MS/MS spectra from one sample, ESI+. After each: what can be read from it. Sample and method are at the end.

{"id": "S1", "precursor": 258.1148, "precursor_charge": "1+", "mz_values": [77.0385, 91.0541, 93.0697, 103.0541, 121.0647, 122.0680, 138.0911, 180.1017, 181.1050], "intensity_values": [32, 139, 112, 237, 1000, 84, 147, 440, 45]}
Ion formula C12H20NO3S+; adduct and structure open. (p = 0.96). tR 3.2 min.
Assigned peaks: 91.0541: C7H7+; 93.0697: C7H9+; 103.0541: C8H7+; 121.0647: C8H9O+; 138.0911: C8H12NO+; 180.1017: C10H14NO2+ (C2H6OS lost)

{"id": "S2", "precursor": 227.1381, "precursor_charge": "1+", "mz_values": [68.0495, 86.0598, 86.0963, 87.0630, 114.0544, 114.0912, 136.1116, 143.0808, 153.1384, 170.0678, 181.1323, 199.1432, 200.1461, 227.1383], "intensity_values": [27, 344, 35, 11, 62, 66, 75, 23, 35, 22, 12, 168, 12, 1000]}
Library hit: cyclo(L-Leu-L-4-Hyp); C11H18N2O3; [M+H]+; CC(C)CC1NC(=O)C2CC(O)CN2C1=O. A positional isomer or stereoisomer could give the same spectrum. Belongs to Organic acids and derivatives > Carboxylic acids and derivatives. tR 3.4 min.
Assigned peaks: 68.0495: C4H6N+; 86.0598: C4H8NO+; 86.0963: C5H12N+; 114.0544: C5H8NO2+; 114.0912: C6H12NO+; 136.1116: C9H14N+ (C2H5NO3 lost); 143.0808: C6H11N2O2+ (C5H8O lost); 153.1384: C9H17N2+ (C2H2O3 lost); 181.1323: C10H17N2O+ (CH2O2 lost); 199.1432: C10H19N2O2+ (CO lost); 227.1383: C11H19N2O3+ (precursor)

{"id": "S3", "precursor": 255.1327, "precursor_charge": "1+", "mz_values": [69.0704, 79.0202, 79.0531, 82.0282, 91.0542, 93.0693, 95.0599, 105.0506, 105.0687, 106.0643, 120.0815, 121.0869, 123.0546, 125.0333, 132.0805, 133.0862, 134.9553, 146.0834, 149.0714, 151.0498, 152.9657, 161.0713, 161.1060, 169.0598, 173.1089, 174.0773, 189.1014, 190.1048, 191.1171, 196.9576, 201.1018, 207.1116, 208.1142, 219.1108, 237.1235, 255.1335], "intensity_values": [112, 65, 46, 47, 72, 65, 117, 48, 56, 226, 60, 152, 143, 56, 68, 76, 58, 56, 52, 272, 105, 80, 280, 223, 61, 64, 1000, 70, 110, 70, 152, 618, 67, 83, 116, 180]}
C12H19N2O4+; most likely C12H18N2O4 as [M+H]+. No structure assigned. (p = 0.82). tR 3.5 min.
Assigned peaks: 69.0704: C5H9+; 79.0531: C6H7+; 82.0282: C4H4NO+; 91.0542: C7H7+; 93.0693: C7H9+; 95.0599: C5H7N2+; 105.0687: C8H9+; 106.0643: C7H8N+; 123.0546: C6H7N2O+; 125.0333: C5H5N2O2+; 132.0805: C9H10N+; 133.0862: C6H13O3+; 151.0498: C7H7N2O2+; 161.1060: C10H13N2+ (C2H6O4 lost); 169.0598: C7H9N2O3+ (C5H10O lost); 189.1014: C11H13N2O+ (CH6O3 lost); 191.1171: C11H15N2O+ (CH2O2 + H2O lost); 201.1018: C12H13N2O+ (3 H2O lost); 207.1116: C11H15N2O2+ (CH4O2 lost); 219.1108: C12H15N2O2+ (2 H2O lost); 255.1335: C12H19N2O4+ (precursor)

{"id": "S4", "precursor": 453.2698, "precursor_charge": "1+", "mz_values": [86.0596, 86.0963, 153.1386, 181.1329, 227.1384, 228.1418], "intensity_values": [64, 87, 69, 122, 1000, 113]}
Ion formula C22H37N4O6+; adduct and structure open. Class: Carboxylic acids and derivatives. (p = 1.00). tR 3.5 min.
Assigned peaks: 86.0596: C4H8NO+; 86.0963: C5H12N+; 153.1386: C9H17N2+; 181.1329: C10H17N2O+; 227.1384: C11H19N2O3+

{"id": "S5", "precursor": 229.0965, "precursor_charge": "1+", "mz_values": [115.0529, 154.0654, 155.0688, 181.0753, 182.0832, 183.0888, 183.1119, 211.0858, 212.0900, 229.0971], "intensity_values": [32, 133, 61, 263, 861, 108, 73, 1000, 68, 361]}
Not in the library, but it fragments like Velnacrine (Nc1c2c(nc3ccccc13)CCCC2O) offset by +13.9793 = +O -H2. Likely C13H12N2O2, observed as [M+H]+. Reads as CH2 oxidized to a carbonyl. The link is tentative. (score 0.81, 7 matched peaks). tR 3.7 min.
Assigned peaks: 115.0529: C9H7+; 181.0753: C12H9N2+ (CH4O2 lost); 182.0832: C12H10N2+•; 211.0858: C13H11N2O+ (H2O lost); 229.0971: C13H13N2O2+ (precursor)

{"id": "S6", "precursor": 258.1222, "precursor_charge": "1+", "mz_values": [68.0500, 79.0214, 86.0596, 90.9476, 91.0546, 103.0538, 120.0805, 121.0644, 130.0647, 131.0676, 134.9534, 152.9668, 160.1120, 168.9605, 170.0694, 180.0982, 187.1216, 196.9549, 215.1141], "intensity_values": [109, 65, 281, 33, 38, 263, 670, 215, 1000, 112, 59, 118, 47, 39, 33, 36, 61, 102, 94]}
Best ion formula, uncertain: C14H16N3O2+. (p = 0.51). tR 3.8 min.
Assigned peaks: 68.0500: C4H6N+; 86.0596: C4H8NO+; 103.0538: C8H7+; 120.0805: C8H10N+; 121.0644: C8H9O+; 130.0647: C9H8N+; 160.1120: C11H14N+ (C3H2N2O2 lost); 187.1216: C12H15N2+ (C2HNO2 lost)

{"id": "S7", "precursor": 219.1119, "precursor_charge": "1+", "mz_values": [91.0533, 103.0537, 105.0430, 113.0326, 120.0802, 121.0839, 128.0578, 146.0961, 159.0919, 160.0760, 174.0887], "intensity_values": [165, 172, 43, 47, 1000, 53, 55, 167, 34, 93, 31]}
C12H15N2O2+; most likely C12H14N2O2 as [M+H]+. No structure assigned. Class: Carboxylic acids and derivatives. (p = 0.98). tR 3.9 min.
Candidates for C12H14N2O2 [M+H]+, with the chance of each: 45% Cyclo(L-Phe-Ala), CC1NC(=O)C(Cc2ccccc2)NC1=O; 55% not listed
Assigned peaks: 91.0533: C7H7+; 103.0537: C8H7+; 120.0802: C8H10N+ (C4H5NO2 lost); 146.0961: C10H12N+ (C2H3NO2 lost)

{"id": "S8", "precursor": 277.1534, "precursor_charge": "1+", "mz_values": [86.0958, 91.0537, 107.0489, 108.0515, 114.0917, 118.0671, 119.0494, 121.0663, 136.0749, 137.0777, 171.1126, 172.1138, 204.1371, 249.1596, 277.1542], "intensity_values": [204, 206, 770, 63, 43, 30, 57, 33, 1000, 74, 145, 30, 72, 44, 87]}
Level 2: Cyclo(Tyr-Leu) | C15H20N2O3 | [M+H]+ | CC(C)CC1NC(=O)C(Cc2ccc(O)cc2)NC1=O No standard was run, so an isomer is possible. (Carboxylic acids and derivatives). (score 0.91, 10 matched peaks). tR 3.9 min.
Assigned peaks: 86.0958: C5H12N+; 91.0537: C7H7+; 107.0489: C7H7O+; 114.0917: C6H12NO+; 119.0494: C8H7O+; 136.0749: C8H10NO+; 171.1126: C8H15N2O2+; 204.1371: C13H18NO+ (C2H3NO2 lost); 249.1596: C14H21N2O2+ (CO lost); 277.1542: C15H21N2O3+ (precursor)

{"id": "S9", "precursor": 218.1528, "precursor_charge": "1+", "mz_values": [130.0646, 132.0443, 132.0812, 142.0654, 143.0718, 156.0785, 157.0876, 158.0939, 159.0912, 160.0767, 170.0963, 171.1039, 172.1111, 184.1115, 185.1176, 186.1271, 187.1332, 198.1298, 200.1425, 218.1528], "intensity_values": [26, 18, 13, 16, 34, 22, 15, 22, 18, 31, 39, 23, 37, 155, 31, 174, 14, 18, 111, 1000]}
C14H20NO+; most likely C14H19NO as [M+H]+. No structure assigned. (p = 0.86). tR 4.0 min.
Assigned peaks: 130.0646: C9H8N+ (C5H12O lost); 132.0443: C8H6NO+ (C6H14 lost); 143.0718: C10H9N+•; 170.0963: C12H12N+ (C2H8O lost); 171.1039: C12H13N+•; 172.1111: C12H14N+ (C2H6O lost); 184.1115: C13H14N+ (CH6O lost); 186.1271: C13H16N+ (CH4O lost); 200.1425: C14H18N+ (H2O lost); 218.1528: C14H20NO+ (precursor)

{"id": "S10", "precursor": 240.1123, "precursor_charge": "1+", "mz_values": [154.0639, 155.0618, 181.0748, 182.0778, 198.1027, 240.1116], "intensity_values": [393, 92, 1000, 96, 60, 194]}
C14H14N3O+; most likely C14H13N3O as [M+H]+. No structure assigned. (p = 0.99). tR 4.0 min.
Candidates for C14H13N3O [M+H]+, with the chance of each: 17% CC(=O)NCc1nccc2c1[nH]c1ccccc12 (in silico); 4% N-[3-(5-cyano-1H-indol-3-yl)prop-2-enyl]acetamide, CC(=O)NCC=Cc1c[nH]c2ccc(C#N)cc12; 79% not listed
Assigned peaks: 154.0639: C11H8N+ (C3H6N2O lost); 181.0748: C12H9N2+ (C2H5NO lost); 240.1116: C14H14N3O+ (precursor)

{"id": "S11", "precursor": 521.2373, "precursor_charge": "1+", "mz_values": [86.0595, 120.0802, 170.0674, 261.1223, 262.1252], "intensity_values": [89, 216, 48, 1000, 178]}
Ion formula C28H33N4O6+; adduct and structure open. Class: Carboxylic acids and derivatives. (p = 1.00). tR 4.0 min.
Assigned peaks: 86.0595: C4H8NO+; 120.0802: C8H10N+; 261.1223: C14H17N2O3+

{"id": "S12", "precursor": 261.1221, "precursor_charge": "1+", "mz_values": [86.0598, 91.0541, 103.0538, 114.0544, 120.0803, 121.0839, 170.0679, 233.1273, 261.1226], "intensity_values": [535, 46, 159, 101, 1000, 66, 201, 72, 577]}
Ion formula C14H17N2O3+; adduct and structure open. Class: Carboxylic acids and derivatives. (p = 1.00). tR 4.0 min.
Assigned peaks: 86.0598: C4H8NO+; 91.0541: C7H7+; 103.0538: C8H7+; 114.0544: C5H8NO2+; 120.0803: C8H10N+; 170.0679: C7H10N2O3+•; 233.1273: C13H17N2O2+ (CO lost); 261.1226: C14H17N2O3+ (precursor)

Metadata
Source: Streptomyces sp. BRA-346
MS platform: ESI-qQTOF Impact II
Extract: ethyl acetate crude extract
Dose: 100 ug/ml
Medium: A1 medium
Treatment: ampicillin
Dataset: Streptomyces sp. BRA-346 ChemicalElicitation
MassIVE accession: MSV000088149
